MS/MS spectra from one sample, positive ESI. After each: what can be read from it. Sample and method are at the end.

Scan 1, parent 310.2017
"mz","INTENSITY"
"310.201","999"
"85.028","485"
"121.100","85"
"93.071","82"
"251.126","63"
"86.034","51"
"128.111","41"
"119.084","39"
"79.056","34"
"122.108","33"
Ion formula C17H28NO4+; adduct and structure open. It comes off at 4.2 min.
Peaks: 85.028 = C4H5O2+; 310.201 = C17H28NO4+ precursor

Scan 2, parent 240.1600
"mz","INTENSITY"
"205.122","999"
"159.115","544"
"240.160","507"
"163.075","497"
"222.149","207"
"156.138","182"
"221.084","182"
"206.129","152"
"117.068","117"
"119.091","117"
Ion formula C13H22NO3+; adduct and structure open. It comes off at 4.3 min.
Candidates for C13H18O3 [M+NH4]+, with the chance of each: 26% 2-Hydroxyibuprofen, CC(C(=O)O)c1ccc(CC(C)(C)O)cc1; 74% not listed
Peaks: 156.138 = C9H18NO+; 163.075 = C10H11O2+; 205.122 = C13H17O2+; 222.149 = C13H20NO2+; 240.160 = C13H22NO3+ precursor

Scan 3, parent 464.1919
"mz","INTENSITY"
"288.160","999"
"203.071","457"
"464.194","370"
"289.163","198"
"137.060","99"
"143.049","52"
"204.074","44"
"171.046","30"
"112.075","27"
Likely formula C23H29NO9 ([M+H]+, ion C23H30NO9+). It comes off at 4.4 min.
Candidates for C23H29NO9 [M+H]+, with the chance of each: 21% COc1cc(C=CC=CC(=O)N2CCCCC2)ccc1OC1OC(C(=O)O)C(O)C(O)C1O (in silico); 3% COc1ccc(C=CC=CC(=O)N2CCCCC2)cc1OC1OC(C(=O)O)C(O)C(O)C1O (in silico); 76% not listed
Peaks: 137.060 = C8H9O2+; 143.049 = C10H7O+; 203.071 = C12H11O3+; 288.160 = C17H22NO3+; 464.194 = C23H30NO9+ precursor

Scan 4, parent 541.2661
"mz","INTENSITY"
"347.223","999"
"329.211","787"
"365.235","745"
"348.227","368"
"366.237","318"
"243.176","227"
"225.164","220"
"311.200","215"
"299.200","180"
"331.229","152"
Likely formula C27H40O11 ([M+H]+, ion C27H41O11+). Class: Steroids and steroid derivatives. It comes off at 4.4 min.
Candidates for C27H40O11 [M+H]+, with the chance of each: 35% CC12CCC(OC3OC(C(=O)O)C(O)C(O)C3O)CC1CCC1C2C(=O)CC2(C)C1CCC2(O)C(=O)CO; 25% CC12CCC(O)CC1CCC1C2C(=O)CC2(C)C1CCC2(O)C(=O)COC1OC(C(=O)O)C(O)C(O)C1O; 40% not listed
Peaks: 225.164 = C17H21+; 299.200 = C20H27O2+; 311.200 = C21H27O2+; 329.211 = C21H29O3+; 347.223 = C21H31O4+

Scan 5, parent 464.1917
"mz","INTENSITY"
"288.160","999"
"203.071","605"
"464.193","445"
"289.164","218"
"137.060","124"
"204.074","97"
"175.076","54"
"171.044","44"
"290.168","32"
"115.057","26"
Likely formula C23H29NO9 ([M+H]+, ion C23H30NO9+). It comes off at 4.4 min.
Candidates for C23H29NO9 [M+H]+, with the chance of each: 21% COc1cc(C=CC=CC(=O)N2CCCCC2)ccc1OC1OC(C(=O)O)C(O)C(O)C1O (in silico); 3% COc1ccc(C=CC=CC(=O)N2CCCCC2)cc1OC1OC(C(=O)O)C(O)C(O)C1O (in silico); 76% not listed
Peaks: 137.060 = C8H9O2+; 171.044 = C11H7O2+; 175.076 = C11H11O2+; 203.071 = C12H11O3+; 288.160 = C17H22NO3+; 464.193 = C23H30NO9+ precursor

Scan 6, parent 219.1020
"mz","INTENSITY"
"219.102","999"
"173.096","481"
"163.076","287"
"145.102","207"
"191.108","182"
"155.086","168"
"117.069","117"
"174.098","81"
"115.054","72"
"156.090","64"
Ion formula C13H15O3+; adduct and structure open. It comes off at 4.4 min.
Peaks: 115.054 = C9H7+; 117.069 = C9H9+; 145.102 = C11H13+; 155.086 = C12H11+; 163.076 = C10H11O2+; 173.096 = C12H13O+; 219.102 = C13H15O3+ precursor

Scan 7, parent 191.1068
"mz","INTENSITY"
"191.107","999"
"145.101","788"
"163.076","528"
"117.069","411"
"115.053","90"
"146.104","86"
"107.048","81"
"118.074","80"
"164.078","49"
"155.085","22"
Ion formula C12H15O2+; adduct and structure open. May be an in-source fragment. It comes off at 4.4 min.
Peaks: 115.053 = C9H7+; 117.069 = C9H9+; 145.101 = C11H13+; 163.076 = C10H11O2+; 191.107 = C12H15O2+ precursor

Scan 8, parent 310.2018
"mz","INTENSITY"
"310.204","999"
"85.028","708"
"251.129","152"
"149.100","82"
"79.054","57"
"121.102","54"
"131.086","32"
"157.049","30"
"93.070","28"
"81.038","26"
Level 3: CAR 10:3 | C17H27NO4 | [M+H]+. The chain is known only by its carbons and double bonds. It comes off at 4.5 min.
Peaks: 79.054 = C6H7+; 85.028 = C4H5O2+; 121.102 = C9H13+; 131.086 = C10H11+; 157.049 = C7H9O4+; 310.204 = C17H28NO4+ precursor

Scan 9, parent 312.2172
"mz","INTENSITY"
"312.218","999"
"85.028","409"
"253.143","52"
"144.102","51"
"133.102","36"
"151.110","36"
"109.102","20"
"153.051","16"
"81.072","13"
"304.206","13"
acylcarnitine; CAR 10:2; C17H29NO4; [M+H]+. The chain is known only by its carbons and double bonds. It comes off at 4.7 min.
Peaks: 85.028 = C4H5O2+; 109.102 = C8H13+; 133.102 = C10H13+; 144.102 = C7H14NO2+; 253.143 = C14H21O4+; 312.218 = C17H30NO4+ precursor

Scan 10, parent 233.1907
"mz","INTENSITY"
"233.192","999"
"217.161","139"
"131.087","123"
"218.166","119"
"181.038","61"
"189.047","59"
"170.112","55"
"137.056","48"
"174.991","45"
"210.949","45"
No confident match or formula. It comes off at 5.0 min.

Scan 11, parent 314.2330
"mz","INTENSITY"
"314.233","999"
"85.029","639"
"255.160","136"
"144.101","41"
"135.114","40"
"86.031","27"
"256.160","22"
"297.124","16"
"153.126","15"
[M+H]+ of CAR 10:1, C17H31NO4 (rule-based lipid annotation). It comes off at 5.1 min.
Peaks: 85.029 = C4H5O2+; 144.101 = C7H14NO2+; 255.160 = C14H23O4+; 314.233 = C17H32NO4+ precursor

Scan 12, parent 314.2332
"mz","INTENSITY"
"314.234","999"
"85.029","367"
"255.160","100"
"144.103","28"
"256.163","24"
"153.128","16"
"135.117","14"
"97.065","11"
[M+H]+ of CAR 10:1, C17H31NO4 (rule-based lipid annotation). Double-bond position and branching are not determined. It comes off at 5.2 min.
Peaks: 85.029 = C4H5O2+; 144.103 = C7H14NO2+; 255.160 = C14H23O4+; 314.234 = C17H32NO4+ precursor

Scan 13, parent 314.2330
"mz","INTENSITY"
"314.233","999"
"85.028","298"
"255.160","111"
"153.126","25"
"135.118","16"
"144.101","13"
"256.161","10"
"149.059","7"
Fragments are those of a acylcarnitine. Mass fits CAR 10:1, C17H31NO4, as [M+H]+. It comes off at 5.2 min.
Peaks: 85.028 = C4H5O2+; 135.118 = C10H15+; 144.101 = C7H14NO2+; 255.160 = C14H23O4+; 314.233 = C17H32NO4+ precursor

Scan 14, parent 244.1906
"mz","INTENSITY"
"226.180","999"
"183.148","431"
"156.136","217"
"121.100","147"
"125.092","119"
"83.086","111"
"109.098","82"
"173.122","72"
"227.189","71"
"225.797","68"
Likely formula C13H25NO3 ([M+H]+, ion C13H26NO3+). It comes off at 5.2 min.
Candidates for C13H25NO3 [M+H]+, with the chance of each: 45% N-Undecanoylglycine, CCCCCCCCCCC(=O)NCC(=O)O; 55% not listed
Peaks: 83.086 = C6H11+; 226.180 = C13H24NO2+

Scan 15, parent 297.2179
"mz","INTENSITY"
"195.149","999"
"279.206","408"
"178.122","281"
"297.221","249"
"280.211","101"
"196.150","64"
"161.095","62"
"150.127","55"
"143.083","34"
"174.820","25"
Ion formula C16H29N2O3+; adduct and structure open. It comes off at 5.3 min.
Peaks: 178.122 = C11H16NO+; 195.149 = C11H19N2O+; 279.206 = C16H27N2O2+; 297.221 = C16H29N2O3+ precursor

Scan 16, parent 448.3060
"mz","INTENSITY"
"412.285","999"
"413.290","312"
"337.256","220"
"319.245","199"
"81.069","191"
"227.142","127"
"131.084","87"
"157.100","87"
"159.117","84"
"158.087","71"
Ion formula C26H42NO5+; adduct and structure open. It comes off at 5.3 min.
Peaks: 81.069 = C6H9+; 159.117 = C12H15+; 227.142 = C16H19O+; 412.285 = C26H38NO3+

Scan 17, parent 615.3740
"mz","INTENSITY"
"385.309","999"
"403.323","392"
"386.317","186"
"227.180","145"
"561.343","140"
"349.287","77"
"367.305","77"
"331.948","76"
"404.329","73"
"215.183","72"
Likely formula C32H54O11 ([M+H]+, ion C32H55O11+). It comes off at 5.4 min.
Peaks: 227.180 = C17H23+; 385.309 = C26H41O2+; 386.317 = C26H42O2+•; 561.343 = C32H49O8+

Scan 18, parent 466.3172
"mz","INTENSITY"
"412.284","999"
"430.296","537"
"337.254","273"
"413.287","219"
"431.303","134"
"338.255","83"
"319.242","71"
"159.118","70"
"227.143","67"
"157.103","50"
Level 2: glycocholic acid | C26H43NO6 | [M+H]+ | CC(CCC(=O)NCC(=O)O)C1CCC2C3C(O)CC4CC(O)CCC4(C)C3CC(O)C12C. It comes off at 5.5 min.
Peaks: 159.118 = C12H15+; 227.143 = C16H19O+; 319.242 = C24H31+; 337.254 = C24H33O+; 412.284 = C26H38NO3+; 430.296 = C26H40NO4+; 431.303 = C26H41NO4+•

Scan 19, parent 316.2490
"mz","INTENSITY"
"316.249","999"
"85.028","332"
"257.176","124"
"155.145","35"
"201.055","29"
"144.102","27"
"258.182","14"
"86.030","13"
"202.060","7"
Fragments are those of a acylcarnitine. Mass fits CAR 10:0, C17H33NO4, as [M+H]+. It comes off at 5.6 min.
Peaks: 85.028 = C4H5O2+; 144.102 = C7H14NO2+; 316.249 = C17H34NO4+ precursor

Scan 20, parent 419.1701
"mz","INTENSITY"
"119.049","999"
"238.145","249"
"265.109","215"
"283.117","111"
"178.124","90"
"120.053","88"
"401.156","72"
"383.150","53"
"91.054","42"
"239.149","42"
Not annotated. It comes off at 5.7 min.

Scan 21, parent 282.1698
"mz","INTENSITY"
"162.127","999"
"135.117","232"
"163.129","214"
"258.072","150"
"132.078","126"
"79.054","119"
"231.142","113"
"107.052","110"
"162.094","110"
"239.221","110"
Ion formula C15H24NO4+; adduct and structure open. It comes off at 5.8 min.
Candidates for C15H23NO4 [M+H]+, with the chance of each: 5% CC(=O)OC1CC2(CC1OC(C)=O)C1CCC(C1)C2N; 3% 11-azaartemisinin, CC1CCC2C(C)C(O)=NC3OC4(C)CCC1C32OO4; 3% Cycloheximide, CC1CC(C)C(=O)C(C(O)CC2CC(=O)NC(=O)C2)C1; 89% not listed
Peaks: 79.054 = C6H7+; 135.117 = C10H15+; 162.127 = C11H16N+

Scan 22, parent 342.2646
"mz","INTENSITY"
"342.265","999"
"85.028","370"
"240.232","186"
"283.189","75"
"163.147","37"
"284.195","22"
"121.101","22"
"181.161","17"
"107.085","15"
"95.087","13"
acylcarnitine; CAR 12:1; C19H35NO4; [M+H]+. It comes off at 6.0 min.
Peaks: 85.028 = C4H5O2+; 121.101 = C9H13+; 163.147 = C12H19+; 240.232 = C15H30NO+; 342.265 = C19H36NO4+ precursor

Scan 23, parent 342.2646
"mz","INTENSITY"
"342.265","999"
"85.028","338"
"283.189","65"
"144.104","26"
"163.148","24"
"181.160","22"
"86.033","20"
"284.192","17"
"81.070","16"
Ion formula C19H36NO4+; adduct and structure open. Class: Fatty Acyls. It comes off at 6.0 min.
Peaks: 81.070 = C6H9+; 85.028 = C4H5O2+; 163.148 = C12H19+; 283.189 = C16H27O4+; 342.265 = C19H36NO4+ precursor

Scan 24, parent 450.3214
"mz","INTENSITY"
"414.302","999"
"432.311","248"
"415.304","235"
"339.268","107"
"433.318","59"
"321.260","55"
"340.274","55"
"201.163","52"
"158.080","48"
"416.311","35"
[M+H]+ of Glycoursodeoxycholic acid (C26H43NO5); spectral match. CC(CCC(=O)NCC(=O)O)C1CCC2C3C(O)CC4CC(O)CCC4(C)C3CCC12C The spectrum does not separate it from Glycohyodeoxycholic acid (CC(CCC(=O)NCC(=O)O)C1CCC2C3CC(O)C4CC(O)CCC4(C)C3CCC12C). It comes off at 6.2 min.
Peaks: 158.080 = C7H12NO3+; 201.163 = C15H21+; 339.268 = C24H35O+; 414.302 = C26H40NO3+; 432.311 = C26H42NO4+

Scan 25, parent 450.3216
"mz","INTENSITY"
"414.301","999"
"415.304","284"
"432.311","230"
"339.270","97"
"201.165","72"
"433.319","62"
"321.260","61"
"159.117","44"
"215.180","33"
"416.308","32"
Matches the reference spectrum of Glycoursodeoxycholic acid. Formula C26H43NO5, ion [M+H]+, structure CC(CCC(=O)NCC(=O)O)C1CCC2C3C(O)CC4CC(O)CCC4(C)C3CCC12C. It comes off at 6.2 min.
Peaks: 201.165 = C15H21+; 215.180 = C16H23+; 414.301 = C26H40NO3+; 432.311 = C26H42NO4+

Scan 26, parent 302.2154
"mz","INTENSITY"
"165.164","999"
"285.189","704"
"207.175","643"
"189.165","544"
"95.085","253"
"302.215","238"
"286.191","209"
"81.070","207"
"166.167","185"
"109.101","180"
Ion formula C16H32NO2S+; adduct and structure open. It comes off at 6.3 min.
Peaks: 81.070 = C6H9+; 95.085 = C7H11+; 109.101 = C8H13+; 165.164 = C12H21+; 189.165 = C14H21+; 207.175 = C14H23O+; 285.189 = C16H29O2S+; 302.215 = C16H32NO2S+ precursor

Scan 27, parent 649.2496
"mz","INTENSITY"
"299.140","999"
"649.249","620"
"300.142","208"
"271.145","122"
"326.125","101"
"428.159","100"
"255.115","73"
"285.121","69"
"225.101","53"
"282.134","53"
Unknown. It comes off at 6.3 min.

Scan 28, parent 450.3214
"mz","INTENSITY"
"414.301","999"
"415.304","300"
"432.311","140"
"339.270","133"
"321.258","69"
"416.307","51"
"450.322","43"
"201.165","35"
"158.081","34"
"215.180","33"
Neutral formula C26H43NO5 ([M+H]+); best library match Glycoursodeoxycholic acid, SMILES CC(CCC(=O)NCC(=O)O)C1CCC2C3C(O)CC4CC(O)CCC4(C)C3CCC12C. Alternative with the same formula: Glycohyodeoxycholic acid (CC(CCC(=O)NCC(=O)O)C1CCC2C3CC(O)C4CC(O)CCC4(C)C3CCC12C). It comes off at 6.3 min.
Peaks: 158.081 = C7H12NO3+; 201.165 = C15H21+; 215.180 = C16H23+; 321.258 = C24H33+; 414.301 = C26H40NO3+; 432.311 = C26H42NO4+; 450.322 = C26H44NO5+ precursor

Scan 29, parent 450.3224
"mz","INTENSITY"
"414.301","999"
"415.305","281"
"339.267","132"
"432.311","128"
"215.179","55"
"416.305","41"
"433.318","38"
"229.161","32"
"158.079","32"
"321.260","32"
[M+H]+, C26H43NO5, CC(CCC(=O)NCC(=O)O)C1CCC2C3C(O)CC4CC(O)CCC4(C)C3CCC12C, Glycoursodeoxycholic acid [level 2] The isomer Glycohyodeoxycholic acid (CC(CCC(=O)NCC(=O)O)C1CCC2C3CC(O)C4CC(O)CCC4(C)C3CCC12C) fits about as well. It comes off at 6.3 min.
Peaks: 215.179 = C16H23+; 414.301 = C26H40NO3+; 432.311 = C26H42NO4+

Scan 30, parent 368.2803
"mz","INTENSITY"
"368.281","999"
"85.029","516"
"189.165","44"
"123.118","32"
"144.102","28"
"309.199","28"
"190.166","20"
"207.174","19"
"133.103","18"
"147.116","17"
Ion formula C21H38NO4+; adduct and structure open. It comes off at 6.5 min.
Peaks: 85.029 = C4H5O2+; 144.102 = C7H14NO2+; 189.165 = C14H21+; 368.281 = C21H38NO4+ precursor

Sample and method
Organism or sample type: Homo sapiens
MS platform: maXis 4G
Preparation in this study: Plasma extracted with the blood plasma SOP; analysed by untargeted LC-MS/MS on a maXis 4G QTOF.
Clinical group: healthy
Material: blood plasma
Study: Nobel twin study blood plasma
